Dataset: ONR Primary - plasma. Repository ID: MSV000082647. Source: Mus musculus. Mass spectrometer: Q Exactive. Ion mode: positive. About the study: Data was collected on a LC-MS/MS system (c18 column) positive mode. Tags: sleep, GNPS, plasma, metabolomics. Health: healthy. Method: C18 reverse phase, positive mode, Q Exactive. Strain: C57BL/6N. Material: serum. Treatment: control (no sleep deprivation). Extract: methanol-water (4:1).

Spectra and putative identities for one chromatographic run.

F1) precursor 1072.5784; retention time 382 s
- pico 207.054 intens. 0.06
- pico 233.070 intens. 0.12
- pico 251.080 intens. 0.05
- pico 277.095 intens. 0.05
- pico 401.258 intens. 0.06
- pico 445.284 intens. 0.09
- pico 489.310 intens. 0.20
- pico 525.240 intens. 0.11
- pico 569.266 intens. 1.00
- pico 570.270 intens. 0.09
No annotation.

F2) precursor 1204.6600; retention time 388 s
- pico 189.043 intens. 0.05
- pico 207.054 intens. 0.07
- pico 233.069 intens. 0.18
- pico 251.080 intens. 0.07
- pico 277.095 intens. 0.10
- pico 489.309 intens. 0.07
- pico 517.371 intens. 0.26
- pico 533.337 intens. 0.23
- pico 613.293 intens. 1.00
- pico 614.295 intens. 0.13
Not annotated.

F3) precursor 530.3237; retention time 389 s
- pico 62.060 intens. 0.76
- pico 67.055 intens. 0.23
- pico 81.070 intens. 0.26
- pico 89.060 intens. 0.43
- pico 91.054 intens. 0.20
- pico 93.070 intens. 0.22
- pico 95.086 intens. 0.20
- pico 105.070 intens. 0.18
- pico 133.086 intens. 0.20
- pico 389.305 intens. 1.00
Fragments are those of a lysophosphatidylethanolamine. Mass fits LPE 22:4, C27H48NO7P, as [M+H]+.
Fragment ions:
- 62.060 C2H8NO+
- 67.055 C5H7+
- 81.070 C6H9+
- 91.054 C7H7+
- 93.070 C7H9+
- 95.086 C7H11+
- 105.070 C8H9+
- 389.305 C25H41O3+

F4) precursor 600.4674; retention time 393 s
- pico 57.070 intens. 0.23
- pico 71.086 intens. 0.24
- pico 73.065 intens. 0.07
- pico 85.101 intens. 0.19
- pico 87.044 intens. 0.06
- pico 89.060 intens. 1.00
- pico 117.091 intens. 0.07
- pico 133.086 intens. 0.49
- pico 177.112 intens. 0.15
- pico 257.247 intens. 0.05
C30H62O10, seen as [M+NH4]+. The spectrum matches Polidocanol, CCCCCCCCCCCCOCCOCCOCCOCCOCCOCCOCCOCCOCCO (MSI level 2). The spectrum does not place double bonds or branches. Class: Organooxygen compounds.
Fragment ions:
- 57.070 C4H9+
- 71.086 C5H11+
- 73.065 C4H9O+
- 85.101 C6H13+
- 87.044 C4H7O2+
- 89.060 C4H9O2+
- 117.091 C6H13O2+
- 177.112 C8H17O4+
- 257.247 C16H33O2+

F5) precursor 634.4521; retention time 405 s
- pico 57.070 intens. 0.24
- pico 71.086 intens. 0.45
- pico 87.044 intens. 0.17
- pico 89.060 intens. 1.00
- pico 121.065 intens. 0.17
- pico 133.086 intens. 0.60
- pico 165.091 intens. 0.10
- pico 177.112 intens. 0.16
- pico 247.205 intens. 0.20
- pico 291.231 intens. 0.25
Nonoxynol-9, C33H60O10, [M+NH4]+, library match (level 2). SMILES CCCCCCCCCc1ccc(OCCOCCOCCOCCOCCOCCOCCOCCOCCO)cc1.
Fragment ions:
- 57.070 C4H9+ from *CCCC
- 71.086 C5H11+ from *CCCCC
- 87.044 C4H7O2+
- 89.060 C4H9O2+ from *CCOCCO
- 121.065 C8H9O+
- 165.091 C10H13O2+
- 177.112 C8H17O4+ from *CCOCCOCCOCCO
- 247.205 C17H27O+ from *CCOc1ccc(CCCCCCCCC)cc1
- 291.231 C19H31O2+ from *CCOCCOc1ccc(CCCCCCCCC)cc1

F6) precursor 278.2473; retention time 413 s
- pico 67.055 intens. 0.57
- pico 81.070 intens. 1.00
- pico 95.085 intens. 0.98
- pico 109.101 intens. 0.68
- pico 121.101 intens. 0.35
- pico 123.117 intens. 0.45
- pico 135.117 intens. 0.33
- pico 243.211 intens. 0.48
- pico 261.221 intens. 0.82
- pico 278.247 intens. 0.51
Composition C18H32NO+; not identified further. Confidence 0.96.
Fragment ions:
- 67.055 C5H7+
- 81.070 C6H9+
- 95.085 C7H11+
- 109.101 C8H13+
- 121.101 C9H13+
- 123.117 C9H15+
- 135.117 C10H15+
- 243.211 C18H27+
- 261.221 C18H29O+
- 278.247 C18H32NO+ (precursor)

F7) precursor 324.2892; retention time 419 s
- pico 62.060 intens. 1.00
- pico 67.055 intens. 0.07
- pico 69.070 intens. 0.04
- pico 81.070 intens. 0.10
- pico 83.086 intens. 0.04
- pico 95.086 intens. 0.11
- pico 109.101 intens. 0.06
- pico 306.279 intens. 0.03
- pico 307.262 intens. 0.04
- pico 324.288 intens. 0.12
[M+H]+ of NAE 18:2, C20H37NO2. Confidence 0.99.
Fragment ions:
- 62.060 C2H8NO+
- 67.055 C5H7+
- 81.070 C6H9+
- 95.086 C7H11+
- 109.101 C8H13+
- 324.288 C20H38NO2+ (precursor)

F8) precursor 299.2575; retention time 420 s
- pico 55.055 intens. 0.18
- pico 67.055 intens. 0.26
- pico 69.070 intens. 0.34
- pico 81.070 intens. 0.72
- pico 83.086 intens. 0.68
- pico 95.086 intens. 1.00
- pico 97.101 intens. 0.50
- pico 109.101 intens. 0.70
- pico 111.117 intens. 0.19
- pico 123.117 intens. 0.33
Composition C18H35O3+; not identified further. Confidence 1.00.
Fragment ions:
- 55.055 C4H7+
- 67.055 C5H7+
- 69.070 C5H9+
- 81.070 C6H9+
- 83.086 C6H11+
- 95.086 C7H11+
- 97.101 C7H13+
- 109.101 C8H13+
- 111.117 C8H15+
- 123.117 C9H15+

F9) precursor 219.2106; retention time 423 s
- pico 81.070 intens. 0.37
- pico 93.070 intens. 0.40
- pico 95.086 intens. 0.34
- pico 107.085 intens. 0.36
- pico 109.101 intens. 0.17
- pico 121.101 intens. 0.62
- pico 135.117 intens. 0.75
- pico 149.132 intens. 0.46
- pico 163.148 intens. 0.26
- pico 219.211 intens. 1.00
Composition C16H27+; not identified further. Confidence 1.00.
Fragment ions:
- 81.070 C6H9+
- 93.070 C7H9+
- 95.086 C7H11+
- 107.085 C8H11+
- 109.101 C8H13+
- 121.101 C9H13+
- 135.117 C10H15+
- 149.132 C11H17+
- 163.148 C12H19+
- 219.211 C16H27+ (precursor)

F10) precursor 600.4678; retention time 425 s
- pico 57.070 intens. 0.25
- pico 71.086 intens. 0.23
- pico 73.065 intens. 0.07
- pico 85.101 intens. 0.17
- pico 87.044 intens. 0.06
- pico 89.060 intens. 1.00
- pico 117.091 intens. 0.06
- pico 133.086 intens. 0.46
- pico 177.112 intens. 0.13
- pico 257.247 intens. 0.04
[M+NH4]+ of Polidocanol (C30H62O10); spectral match. C(CCCCCCCCCC)COCCOCCOCCOCCOCCOCCOCCOCCOCCO Chain isomers are possible. Compound class: Organic oxygen compounds / Organooxygen compounds.
Fragment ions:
- 57.070 C4H9+
- 71.086 C5H11+
- 73.065 C4H9O+
- 85.101 C6H13+
- 87.044 C4H7O2+
- 89.060 C4H9O2+
- 117.091 C6H13O2+
- 177.112 C8H17O4+
- 257.247 C16H33O2+

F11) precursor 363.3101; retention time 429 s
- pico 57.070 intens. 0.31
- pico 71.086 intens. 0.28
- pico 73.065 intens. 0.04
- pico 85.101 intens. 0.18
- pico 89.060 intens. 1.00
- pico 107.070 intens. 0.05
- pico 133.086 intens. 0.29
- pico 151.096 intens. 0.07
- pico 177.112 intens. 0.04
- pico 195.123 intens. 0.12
3,6,9,12-Tetraoxatetracosan-1-ol, C20H42O5, [M+H]+, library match (level 2). SMILES CCCCCCCCCCCCOCCOCCOCCOCCO Branching and double-bond position are not determined by this spectrum.
Fragment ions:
- 57.070 C4H9+
- 71.086 C5H11+
- 73.065 C4H9O+
- 85.101 C6H13+
- 107.070 C4H11O3+
- 151.096 C6H15O4+
- 195.123 C8H19O5+

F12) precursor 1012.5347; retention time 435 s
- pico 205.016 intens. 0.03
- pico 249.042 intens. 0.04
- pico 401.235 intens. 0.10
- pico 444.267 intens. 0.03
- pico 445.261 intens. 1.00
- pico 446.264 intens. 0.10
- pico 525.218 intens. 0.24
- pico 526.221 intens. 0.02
No annotation.

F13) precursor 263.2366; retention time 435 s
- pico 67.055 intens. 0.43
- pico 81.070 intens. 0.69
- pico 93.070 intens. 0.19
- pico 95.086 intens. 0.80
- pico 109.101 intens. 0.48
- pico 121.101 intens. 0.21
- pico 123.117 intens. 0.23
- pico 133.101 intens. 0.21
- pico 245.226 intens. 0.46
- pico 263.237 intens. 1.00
Composition C18H31O+; not identified further. Likely class: Fatty Acyls. Confidence 1.00.
Fragment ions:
- 67.055 C5H7+
- 81.070 C6H9+
- 93.070 C7H9+
- 95.086 C7H11+
- 109.101 C8H13+
- 121.101 C9H13+
- 123.117 C9H15+
- 245.226 C18H29+
- 263.237 C18H31O+ (precursor)

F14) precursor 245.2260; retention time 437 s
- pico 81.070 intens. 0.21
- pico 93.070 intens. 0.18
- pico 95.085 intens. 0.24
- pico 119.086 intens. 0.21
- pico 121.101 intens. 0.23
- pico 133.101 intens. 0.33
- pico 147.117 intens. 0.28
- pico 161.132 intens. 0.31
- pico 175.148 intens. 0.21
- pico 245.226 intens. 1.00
Composition C18H29+; not identified further. Confidence 1.00. May be an in-source fragment of F13.
Fragment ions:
- 81.070 C6H9+
- 93.070 C7H9+
- 95.085 C7H11+
- 119.086 C9H11+
- 121.101 C9H13+
- 147.117 C11H15+
- 161.132 C12H17+
- 175.148 C13H19+
- 245.226 C18H29+ (precursor)

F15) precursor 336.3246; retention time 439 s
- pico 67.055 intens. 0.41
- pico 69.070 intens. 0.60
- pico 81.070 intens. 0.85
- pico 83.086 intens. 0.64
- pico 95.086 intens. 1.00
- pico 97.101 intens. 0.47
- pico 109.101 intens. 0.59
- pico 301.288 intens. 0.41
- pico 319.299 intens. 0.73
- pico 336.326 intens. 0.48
Likely formula C22H41NO ([M+H]+, ion C22H42NO+). Confidence 0.94.
Fragment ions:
- 67.055 C5H7+
- 69.070 C5H9+
- 81.070 C6H9+
- 83.086 C6H11+
- 95.086 C7H11+
- 97.101 C7H13+
- 109.101 C8H13+
- 301.288 C22H37+
- 319.299 C22H39O+
- 336.326 C22H42NO+ (precursor)

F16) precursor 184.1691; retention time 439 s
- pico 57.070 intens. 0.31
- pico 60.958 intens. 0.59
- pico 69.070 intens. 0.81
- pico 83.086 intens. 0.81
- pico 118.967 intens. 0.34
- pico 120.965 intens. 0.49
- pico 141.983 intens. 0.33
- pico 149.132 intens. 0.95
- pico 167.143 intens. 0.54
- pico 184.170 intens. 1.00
Composition C11H22NO+; not identified further. Confidence 0.99.
Chance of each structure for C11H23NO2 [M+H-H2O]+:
- 3-hydroxyundecanamide, CCCCCCCCC(O)CC(N)=O (23%)
- none of these (77%)
Fragment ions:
- 57.070 C4H9+
- 69.070 C5H9+
- 83.086 C6H11+
- 149.132 C11H17+
- 167.143 C11H19O+
- 184.170 C11H22NO+ (precursor)

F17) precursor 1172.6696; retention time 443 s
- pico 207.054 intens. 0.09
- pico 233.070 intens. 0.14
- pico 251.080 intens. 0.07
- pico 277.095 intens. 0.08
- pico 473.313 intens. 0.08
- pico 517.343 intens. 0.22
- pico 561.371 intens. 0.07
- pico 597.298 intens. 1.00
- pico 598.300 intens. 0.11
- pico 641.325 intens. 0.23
Not annotated.

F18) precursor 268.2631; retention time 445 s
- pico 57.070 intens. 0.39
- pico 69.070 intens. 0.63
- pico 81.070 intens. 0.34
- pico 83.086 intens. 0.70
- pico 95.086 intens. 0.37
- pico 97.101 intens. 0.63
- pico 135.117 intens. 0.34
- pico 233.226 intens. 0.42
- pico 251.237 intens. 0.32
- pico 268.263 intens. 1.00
Level 3: related to FA 18:1 amide, with -CH2 (-14.0157 Da). That gives C17H33NO ([M+H]+). Suggests one CH2 fewer (demethylated form or lower homolog).
Fragment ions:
- 57.070 C4H9+
- 69.070 C5H9+
- 81.070 C6H9+
- 83.086 C6H11+
- 95.086 C7H11+
- 97.101 C7H13+
- 135.117 C10H15+
- 233.226 C17H29+
- 251.237 C17H31O+
- 268.263 C17H34NO+ (precursor)

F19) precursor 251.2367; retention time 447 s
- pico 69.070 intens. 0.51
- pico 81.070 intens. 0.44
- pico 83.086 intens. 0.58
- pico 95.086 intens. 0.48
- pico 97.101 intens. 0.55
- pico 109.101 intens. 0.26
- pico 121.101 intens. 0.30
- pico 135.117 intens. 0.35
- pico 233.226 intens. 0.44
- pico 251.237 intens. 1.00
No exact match. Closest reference: FA 18:1 ([M+H-H2O]+ 265.2526), shifted by -14.0157 (-CH2). Ion formula C17H31O+. May be an in-source fragment of F18.
Fragment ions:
- 69.070 C5H9+
- 81.070 C6H9+
- 83.086 C6H11+
- 95.086 C7H11+
- 97.101 C7H13+
- 109.101 C8H13+
- 121.101 C9H13+
- 135.117 C10H15+
- 233.226 C17H29+
- 251.237 C17H31O+ (precursor)

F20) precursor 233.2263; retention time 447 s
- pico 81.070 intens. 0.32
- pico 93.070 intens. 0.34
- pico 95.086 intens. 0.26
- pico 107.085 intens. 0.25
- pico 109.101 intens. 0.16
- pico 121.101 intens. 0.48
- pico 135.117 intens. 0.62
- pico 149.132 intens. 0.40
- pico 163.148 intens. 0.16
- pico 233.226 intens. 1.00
Composition C17H29+; not identified further. Confidence 1.00.
Fragment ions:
- 81.070 C6H9+
- 93.070 C7H9+
- 95.086 C7H11+
- 107.085 C8H11+
- 109.101 C8H13+
- 121.101 C9H13+
- 135.117 C10H15+
- 149.132 C11H17+
- 163.148 C12H19+
- 233.226 C17H29+ (precursor)

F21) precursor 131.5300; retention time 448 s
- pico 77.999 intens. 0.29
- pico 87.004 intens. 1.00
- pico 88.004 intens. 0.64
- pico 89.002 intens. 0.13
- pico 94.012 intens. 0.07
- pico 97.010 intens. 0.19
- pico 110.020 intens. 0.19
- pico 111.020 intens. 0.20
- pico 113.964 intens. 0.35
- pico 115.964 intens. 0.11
Unknown.

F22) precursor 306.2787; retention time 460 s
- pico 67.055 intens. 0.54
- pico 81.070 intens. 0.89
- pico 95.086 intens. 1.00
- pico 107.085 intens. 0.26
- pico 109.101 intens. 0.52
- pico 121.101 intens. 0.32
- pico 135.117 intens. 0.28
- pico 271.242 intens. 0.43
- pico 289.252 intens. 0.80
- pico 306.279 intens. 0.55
Composition C20H36NO+; not identified further. Confidence 0.99.
Fragment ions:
- 67.055 C5H7+
- 81.070 C6H9+
- 95.086 C7H11+
- 107.085 C8H11+
- 109.101 C8H13+
- 121.101 C9H13+
- 135.117 C10H15+
- 271.242 C20H31+
- 289.252 C20H33O+
- 306.279 C20H36NO+ (precursor)

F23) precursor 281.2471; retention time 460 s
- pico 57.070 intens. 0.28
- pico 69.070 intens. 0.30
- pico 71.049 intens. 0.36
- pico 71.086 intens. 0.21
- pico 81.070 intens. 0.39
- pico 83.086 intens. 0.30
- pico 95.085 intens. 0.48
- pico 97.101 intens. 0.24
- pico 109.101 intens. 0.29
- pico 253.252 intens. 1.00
Composition C18H33O2+; not identified further. Confidence 1.00.
Fragment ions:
- 57.070 C4H9+
- 69.070 C5H9+
- 71.049 C4H7O+
- 71.086 C5H11+
- 81.070 C6H9+
- 83.086 C6H11+
- 95.085 C7H11+
- 97.101 C7H13+
- 109.101 C8H13+
- 253.252 C17H33O+

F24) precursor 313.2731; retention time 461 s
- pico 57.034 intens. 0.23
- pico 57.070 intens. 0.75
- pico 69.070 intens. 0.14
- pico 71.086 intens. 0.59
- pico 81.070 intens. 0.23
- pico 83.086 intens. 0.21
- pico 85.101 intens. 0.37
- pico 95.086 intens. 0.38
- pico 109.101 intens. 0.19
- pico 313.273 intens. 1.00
Composition C19H37O3+; not identified further. Likely class: Glycerolipids. Confidence 1.00.
Fragment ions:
- 57.034 C3H5O+
- 57.070 C4H9+
- 69.070 C5H9+
- 71.086 C5H11+
- 81.070 C6H9+
- 83.086 C6H11+
- 85.101 C6H13+
- 95.086 C7H11+
- 109.101 C8H13+
- 313.273 C19H37O3+ (precursor)

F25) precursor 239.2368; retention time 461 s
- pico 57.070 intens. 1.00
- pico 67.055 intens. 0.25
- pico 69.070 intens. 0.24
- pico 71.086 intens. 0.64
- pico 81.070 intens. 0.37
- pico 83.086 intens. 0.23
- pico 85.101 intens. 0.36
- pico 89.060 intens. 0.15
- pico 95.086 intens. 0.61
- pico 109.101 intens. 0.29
Composition C16H31O+; not identified further. Likely class: Fatty Acyls. Confidence 1.00.
Fragment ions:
- 57.070 C4H9+
- 67.055 C5H7+
- 69.070 C5H9+
- 71.086 C5H11+
- 81.070 C6H9+
- 83.086 C6H11+
- 85.101 C6H13+
- 95.086 C7H11+
- 109.101 C8H13+

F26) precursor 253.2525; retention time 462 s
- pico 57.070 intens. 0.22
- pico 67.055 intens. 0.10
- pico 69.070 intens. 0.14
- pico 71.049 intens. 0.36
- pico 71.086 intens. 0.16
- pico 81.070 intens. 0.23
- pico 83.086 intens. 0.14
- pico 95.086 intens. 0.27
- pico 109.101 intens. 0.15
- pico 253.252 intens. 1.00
Composition C17H33O+; not identified further. Confidence 1.00.
Fragment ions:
- 57.070 C4H9+
- 67.055 C5H7+
- 69.070 C5H9+
- 71.049 C4H7O+
- 71.086 C5H11+
- 81.070 C6H9+
- 83.086 C6H11+
- 95.086 C7H11+
- 109.101 C8H13+
- 253.252 C17H33O+ (precursor)

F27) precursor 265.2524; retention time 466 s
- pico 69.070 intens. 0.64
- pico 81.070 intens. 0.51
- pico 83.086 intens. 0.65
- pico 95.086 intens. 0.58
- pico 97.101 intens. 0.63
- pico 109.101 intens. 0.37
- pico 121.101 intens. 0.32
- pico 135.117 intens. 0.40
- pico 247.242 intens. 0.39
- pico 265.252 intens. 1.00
Composition C18H33O+; not identified further. Likely class: Fatty Acyls. Confidence 1.00.
Fragment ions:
- 69.070 C5H9+
- 81.070 C6H9+
- 83.086 C6H11+
- 95.086 C7H11+
- 97.101 C7H13+
- 109.101 C8H13+
- 121.101 C9H13+
- 135.117 C10H15+
- 247.242 C18H31+
- 265.252 C18H33O+ (precursor)

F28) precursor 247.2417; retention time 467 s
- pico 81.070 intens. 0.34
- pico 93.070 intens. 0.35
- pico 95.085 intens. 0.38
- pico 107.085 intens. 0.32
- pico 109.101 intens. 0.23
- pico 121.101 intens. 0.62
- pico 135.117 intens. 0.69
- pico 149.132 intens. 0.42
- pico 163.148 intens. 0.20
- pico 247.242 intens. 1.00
Composition C18H31+; not identified further. Confidence 1.00.
Fragment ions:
- 81.070 C6H9+
- 93.070 C7H9+
- 95.085 C7H11+
- 107.085 C8H11+
- 109.101 C8H13+
- 121.101 C9H13+
- 135.117 C10H15+
- 149.132 C11H17+
- 163.148 C12H19+
- 247.242 C18H31+ (precursor)

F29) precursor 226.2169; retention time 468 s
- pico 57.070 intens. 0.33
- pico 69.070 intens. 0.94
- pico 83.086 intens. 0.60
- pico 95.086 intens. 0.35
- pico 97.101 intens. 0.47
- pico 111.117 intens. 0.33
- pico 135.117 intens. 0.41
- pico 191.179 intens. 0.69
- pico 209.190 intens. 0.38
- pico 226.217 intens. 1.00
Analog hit: FA 18:1 amide | [M+H]+ | delta -56.0626 | -C4H8. Ion C14H28NO+, neutral C14H27NO. Suggests C4H8 fewer (shorter chain).
Fragment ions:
- 57.070 C4H9+
- 69.070 C5H9+
- 83.086 C6H11+
- 95.086 C7H11+
- 97.101 C7H13+
- 111.117 C8H15+
- 191.179 C14H23+
- 209.190 C14H25O+
- 226.217 C14H28NO+ (precursor)

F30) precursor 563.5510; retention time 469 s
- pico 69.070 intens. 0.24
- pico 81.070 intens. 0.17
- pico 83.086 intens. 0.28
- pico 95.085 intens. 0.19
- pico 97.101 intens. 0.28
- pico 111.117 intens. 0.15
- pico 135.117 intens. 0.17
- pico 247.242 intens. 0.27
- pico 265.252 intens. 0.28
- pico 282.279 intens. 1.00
Composition C36H71N2O2+; not identified further. Likely class: Fatty Acyls. Confidence 1.00.
Fragment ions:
- 69.070 C5H9+
- 81.070 C6H9+
- 83.086 C6H11+
- 95.085 C7H11+
- 97.101 C7H13+
- 111.117 C8H15+
- 135.117 C10H15+
- 247.242 C18H31+
- 265.252 C18H33O+
- 282.279 C18H36NO+

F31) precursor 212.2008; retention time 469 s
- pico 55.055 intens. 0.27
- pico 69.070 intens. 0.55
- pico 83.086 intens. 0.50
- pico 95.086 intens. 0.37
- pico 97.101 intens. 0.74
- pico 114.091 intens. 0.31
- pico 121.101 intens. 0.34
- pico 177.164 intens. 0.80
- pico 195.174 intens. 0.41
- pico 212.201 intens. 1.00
Composition C13H26NO+; not identified further. Confidence 1.00.
Fragment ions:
- 55.055 C4H7+
- 69.070 C5H9+
- 83.086 C6H11+
- 95.086 C7H11+
- 97.101 C7H13+
- 114.091 C6H12NO+
- 177.164 C13H21+
- 195.174 C13H23O+
- 212.201 C13H26NO+ (precursor)

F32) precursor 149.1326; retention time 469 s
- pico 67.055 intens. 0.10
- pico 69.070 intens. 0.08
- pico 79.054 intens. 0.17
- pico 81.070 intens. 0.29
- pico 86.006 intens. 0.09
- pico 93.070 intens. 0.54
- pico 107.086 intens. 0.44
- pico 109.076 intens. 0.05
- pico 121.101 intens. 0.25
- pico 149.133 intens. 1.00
Composition C11H17+; not identified further. Confidence 1.00.
Fragment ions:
- 67.055 C5H7+
- 69.070 C5H9+
- 79.054 C6H7+
- 81.070 C6H9+
- 93.070 C7H9+
- 107.086 C8H11+
- 121.101 C9H13+
- 149.133 C11H17+ (precursor)

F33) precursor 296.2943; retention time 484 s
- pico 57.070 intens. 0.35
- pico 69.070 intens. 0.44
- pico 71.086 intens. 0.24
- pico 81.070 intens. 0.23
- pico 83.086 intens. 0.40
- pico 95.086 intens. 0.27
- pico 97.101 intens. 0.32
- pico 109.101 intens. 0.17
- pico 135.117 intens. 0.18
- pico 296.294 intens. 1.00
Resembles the [M+H]+ spectrum of FA 22:1 amide (m/z 338.3417); the precursor differs by -C3H6. Formula C19H37NO, [M+H]+. Most simply C3H6 fewer (shorter chain), position undetermined.
Fragment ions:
- 57.070 C4H9+
- 69.070 C5H9+
- 71.086 C5H11+
- 81.070 C6H9+
- 83.086 C6H11+
- 95.086 C7H11+
- 97.101 C7H13+
- 109.101 C8H13+
- 135.117 C10H15+
- 296.294 C19H38NO+ (precursor)

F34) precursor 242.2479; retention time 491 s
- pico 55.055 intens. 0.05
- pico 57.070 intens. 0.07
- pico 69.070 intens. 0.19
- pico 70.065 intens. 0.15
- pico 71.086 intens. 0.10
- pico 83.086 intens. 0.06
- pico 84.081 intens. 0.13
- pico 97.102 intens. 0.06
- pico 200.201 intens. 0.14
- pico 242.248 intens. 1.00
Likely formula C15H31NO ([M+H]+, ion C15H32NO+). Confidence 0.89.
Fragment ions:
- 55.055 C4H7+
- 57.070 C4H9+
- 69.070 C5H9+
- 70.065 C4H8N+
- 71.086 C5H11+
- 83.086 C6H11+
- 84.081 C5H10N+
- 97.102 C7H13+
- 200.201 C12H26NO+
- 242.248 C15H32NO+ (precursor)

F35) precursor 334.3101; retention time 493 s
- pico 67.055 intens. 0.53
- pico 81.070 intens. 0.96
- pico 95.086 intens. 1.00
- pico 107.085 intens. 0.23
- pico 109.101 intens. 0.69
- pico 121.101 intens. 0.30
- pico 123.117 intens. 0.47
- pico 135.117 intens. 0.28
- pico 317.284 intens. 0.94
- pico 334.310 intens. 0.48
Composition C22H40NO+; not identified further. Likely class: Fatty Acyls. Confidence 1.00.
Fragment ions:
- 67.055 C5H7+
- 81.070 C6H9+
- 95.086 C7H11+
- 107.085 C8H11+
- 109.101 C8H13+
- 121.101 C9H13+
- 123.117 C9H15+
- 135.117 C10H15+
- 317.284 C22H37O+
- 334.310 C22H40NO+ (precursor)

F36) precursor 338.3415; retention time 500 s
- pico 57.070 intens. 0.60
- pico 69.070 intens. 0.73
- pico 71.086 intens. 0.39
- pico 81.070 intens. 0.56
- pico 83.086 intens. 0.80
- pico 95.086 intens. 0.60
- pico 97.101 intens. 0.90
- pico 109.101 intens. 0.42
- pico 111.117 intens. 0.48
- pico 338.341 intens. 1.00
Lipid FA 22:1 amide (C22H43NO, [M+H]+), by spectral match. Double-bond position and branching are not determined. Compound class: fatty acid amide.
Fragment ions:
- 57.070 C4H9+
- 69.070 C5H9+
- 71.086 C5H11+
- 81.070 C6H9+
- 83.086 C6H11+
- 95.086 C7H11+
- 97.101 C7H13+
- 109.101 C8H13+
- 111.117 C8H15+
- 338.341 C22H44NO+ (precursor)

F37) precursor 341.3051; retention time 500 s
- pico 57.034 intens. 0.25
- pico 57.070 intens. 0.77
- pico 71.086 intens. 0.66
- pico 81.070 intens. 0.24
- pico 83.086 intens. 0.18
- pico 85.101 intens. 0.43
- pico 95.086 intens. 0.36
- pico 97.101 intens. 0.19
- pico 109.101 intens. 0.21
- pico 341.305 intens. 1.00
Composition C21H41O3+; not identified further. Likely class: Glycerolipids. Confidence 1.00.
Fragment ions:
- 57.034 C3H5O+
- 57.070 C4H9+
- 71.086 C5H11+
- 81.070 C6H9+
- 83.086 C6H11+
- 85.101 C6H13+
- 95.086 C7H11+
- 97.101 C7H13+
- 109.101 C8H13+
- 341.305 C21H41O3+ (precursor)

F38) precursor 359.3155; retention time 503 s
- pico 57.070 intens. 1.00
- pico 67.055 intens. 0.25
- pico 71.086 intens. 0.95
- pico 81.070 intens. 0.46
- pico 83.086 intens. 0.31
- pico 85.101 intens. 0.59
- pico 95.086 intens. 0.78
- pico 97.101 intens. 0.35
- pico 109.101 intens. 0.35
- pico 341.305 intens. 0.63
MG 18:0, C21H42O4, [M+H]+ (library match). Belongs to monoacylglycerol.
Fragment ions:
- 57.070 C4H9+
- 67.055 C5H7+
- 71.086 C5H11+
- 81.070 C6H9+
- 83.086 C6H11+
- 85.101 C6H13+
- 95.086 C7H11+
- 97.101 C7H13+
- 109.101 C8H13+
- 341.305 C21H41O3+
